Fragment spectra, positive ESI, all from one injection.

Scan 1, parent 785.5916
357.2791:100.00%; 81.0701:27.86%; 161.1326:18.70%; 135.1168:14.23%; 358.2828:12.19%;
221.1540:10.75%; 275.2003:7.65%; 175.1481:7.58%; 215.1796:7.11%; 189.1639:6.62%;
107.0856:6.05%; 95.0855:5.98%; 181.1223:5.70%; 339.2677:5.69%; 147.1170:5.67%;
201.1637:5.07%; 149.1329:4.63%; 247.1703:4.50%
Ion formula C48H81O8+; adduct and structure open. Likely class: Steroids and steroid derivatives. tR 5.1 min.
Structure candidates for C24H40O4 [2M+H]+, most likely first: Hyodeoxycholic acid, CC(CCC(=O)O)C1CCC2C3CC(O)C4CC(O)CCC4(C)C3CCC12C, p=30%; ChenoDeoxyCholic acid, CC(CCC(=O)O)C1CCC2C3C(O)CC4CC(O)CCC4(C)C3CCC12C, p=12%; CC(CCC(=O)O)C1CCC2C3CCC4CC(O)CCC4(C)C3C(O)CC12C, p=4%; something else, p=54%
Peak assignments: 81.0701 = C6H9+; 95.0855 = C7H11+; 107.0856 = C8H11+; 135.1168 = C10H15+; 147.1170 = C11H15+; 149.1329 = C11H17+; 161.1326 = C12H17+; 175.1481 = C13H19+; 181.1223 = C11H17O2+; 189.1639 = C14H21+; 201.1637 = C15H21+; 215.1796 = C16H23+; 221.1540 = C14H21O2+; 247.1703 = C16H23O2+; 275.2003 = C18H27O2+; 339.2677 = C24H35O+; 357.2791 = C24H37O2+

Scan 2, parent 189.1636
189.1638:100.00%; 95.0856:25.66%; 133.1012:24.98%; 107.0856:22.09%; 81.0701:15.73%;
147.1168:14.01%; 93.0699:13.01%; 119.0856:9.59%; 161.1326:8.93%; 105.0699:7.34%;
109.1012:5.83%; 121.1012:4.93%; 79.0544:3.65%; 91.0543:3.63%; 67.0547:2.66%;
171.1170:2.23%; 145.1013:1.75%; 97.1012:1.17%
Ion formula C14H21+; adduct and structure open. tR 5.1 min.
Peak assignments: 67.0547 = C5H7+ (C9H14 lost); 79.0544 = C6H7+ (C8H14 lost); 81.0701 = C6H9+ (C8H12 lost); 91.0543 = C7H7+ (C7H14 lost); 93.0699 = C7H9+ (C7H12 lost); 95.0856 = C7H11+ (C7H10 lost); 97.1012 = C7H13+ (C7H8 lost); 105.0699 = C8H9+ (C6H12 lost); 107.0856 = C8H11+ (C6H10 lost); 109.1012 = C8H13+ (C6H8 lost); 119.0856 = C9H11+ (C5H10 lost); 121.1012 = C9H13+ (C5H8 lost); 133.1012 = C10H13+ (C4H8 lost); 145.1013 = C11H13+ (C3H8 lost); 147.1168 = C11H15+ (C3H6 lost); 161.1326 = C12H17+ (C2H4 lost); 189.1638 = C14H21+ (precursor)

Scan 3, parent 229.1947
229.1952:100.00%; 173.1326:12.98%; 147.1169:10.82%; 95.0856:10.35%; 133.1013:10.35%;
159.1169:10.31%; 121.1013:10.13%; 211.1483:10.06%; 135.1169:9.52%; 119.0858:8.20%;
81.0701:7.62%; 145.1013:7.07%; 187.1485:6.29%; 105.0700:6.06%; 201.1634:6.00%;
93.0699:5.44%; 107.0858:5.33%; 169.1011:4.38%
Ion formula C17H25+; adduct and structure open. tR 5.1 min.
Peak assignments: 81.0701 = C6H9+ (C11H16 lost); 93.0699 = C7H9+ (C10H16 lost); 95.0856 = C7H11+ (C10H14 lost); 105.0700 = C8H9+ (C9H16 lost); 107.0858 = C8H11+ (C9H14 lost); 119.0858 = C9H11+ (C8H14 lost); 121.1013 = C9H13+ (C8H12 lost); 133.1013 = C10H13+ (C7H12 lost); 135.1169 = C10H15+ (C7H10 lost); 145.1013 = C11H13+ (C6H12 lost); 147.1169 = C11H15+ (C6H10 lost); 159.1169 = C12H15+ (C5H10 lost); 173.1326 = C13H17+ (C4H8 lost); 187.1485 = C14H19+ (C3H6 lost); 201.1634 = C15H21+ (C2H4 lost); 229.1952 = C17H25+ (precursor)

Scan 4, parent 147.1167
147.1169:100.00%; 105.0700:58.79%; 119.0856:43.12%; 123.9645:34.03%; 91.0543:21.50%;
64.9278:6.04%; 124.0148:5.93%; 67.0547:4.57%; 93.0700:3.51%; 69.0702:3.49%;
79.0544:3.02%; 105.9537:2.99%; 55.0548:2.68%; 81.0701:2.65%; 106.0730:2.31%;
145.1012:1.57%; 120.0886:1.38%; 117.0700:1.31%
Ion formula C11H15+; adduct and structure open. tR 5.1 min.
Peak assignments: 55.0548 = C4H7+ (C7H8 lost); 67.0547 = C5H7+ (C6H8 lost); 69.0702 = C5H9+ (C6H6 lost); 79.0544 = C6H7+ (C5H8 lost); 81.0701 = C6H9+ (C5H6 lost); 91.0543 = C7H7+ (C4H8 lost); 93.0700 = C7H9+ (C4H6 lost); 105.0700 = C8H9+ (C3H6 lost); 119.0856 = C9H11+ (C2H4 lost); 147.1169 = C11H15+ (precursor)

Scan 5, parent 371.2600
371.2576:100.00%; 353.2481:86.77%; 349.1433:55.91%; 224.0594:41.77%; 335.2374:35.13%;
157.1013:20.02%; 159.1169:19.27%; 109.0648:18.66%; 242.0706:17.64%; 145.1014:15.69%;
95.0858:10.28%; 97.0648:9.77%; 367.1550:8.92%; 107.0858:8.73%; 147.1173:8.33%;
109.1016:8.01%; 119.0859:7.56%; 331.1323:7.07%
Ion formula C24H35O3+; adduct and structure open. Likely class: Steroids and steroid derivatives. tR 5.2 min.
Structure candidates for C24H34O3 [M+H]+, most likely first: 3-oxochola-4,6-dien-24-oate, CC(CCC(=O)O)C1CCC2C3C=CC4=CC(=O)CCC4(C)C3CCC12C, p=16%; something else, p=84%
Peak assignments: 95.0858 = C7H11+; 97.0648 = C6H9O+; 107.0858 = C8H11+; 109.0648 = C7H9O+; 109.1016 = C8H13+; 119.0859 = C9H11+; 145.1014 = C11H13+; 147.1173 = C11H15+; 157.1013 = C12H13+; 159.1169 = C12H15+; 335.2374 = C24H31O+ (2 H2O lost); 353.2481 = C24H33O2+ (H2O lost); 371.2576 = C24H35O3+ (precursor)

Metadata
Sample origin: Rattus norvegicus
Mass spectrometer: Q Exactive
Preparation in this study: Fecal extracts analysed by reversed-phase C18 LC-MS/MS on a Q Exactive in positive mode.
Sample: setting: normal light-dark cycle; material: feces; treatment: prebiotic diet
Project: ONR Primary - Rat - fecal
